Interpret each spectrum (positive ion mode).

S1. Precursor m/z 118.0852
strong (>30%): 58.066 [C3H8N+]
medium (5-30%): 62.931 65.928 72.936
weak (<5%): 55.934
What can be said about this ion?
Ion formula C5H12NO2+; adduct and structure open. It comes off at 4 s.

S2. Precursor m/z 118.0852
strong (>30%): 53.936 58.065 [C3H8N+]
medium (5-30%): 72.941
Best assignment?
Ion formula C5H12NO2+; adduct and structure open. It comes off at 8 s.

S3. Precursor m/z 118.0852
strong (>30%): 58.064 [C3H8N+]
medium (5-30%): 55.934 56.935 62.001 64.926
Best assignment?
Ion formula C5H12NO2+; adduct and structure open. Class: Carboxylic acids and derivatives. It comes off at 10 s.

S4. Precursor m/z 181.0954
strong (>30%): 68.048 [C4H6N+] 70.065 [C4H8N+]
medium (5-30%): 52.030 54.031 55.053 [C4H7+] 79.039 94.063 157.901
weak (<5%): 55.933
What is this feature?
Ion formula C9H13N2O2+; adduct and structure open. It comes off at 38 s.

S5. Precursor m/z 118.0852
strong (>30%): 50.015 57.056 58.065 [C3H8N+] 90.901
medium (5-30%): 51.022 [C4H3+] 52.019 [C3H2N+] 63.023
Which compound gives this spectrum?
Ion formula C5H12NO2+; adduct and structure open. It comes off at 49 s.

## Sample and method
Organism: Antarctic bacteria
Instrument: Agilent QTOF
Preparation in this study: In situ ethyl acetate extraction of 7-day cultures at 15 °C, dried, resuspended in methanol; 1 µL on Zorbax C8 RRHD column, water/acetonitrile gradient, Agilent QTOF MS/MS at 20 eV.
Run details: medium: CGA
Dataset: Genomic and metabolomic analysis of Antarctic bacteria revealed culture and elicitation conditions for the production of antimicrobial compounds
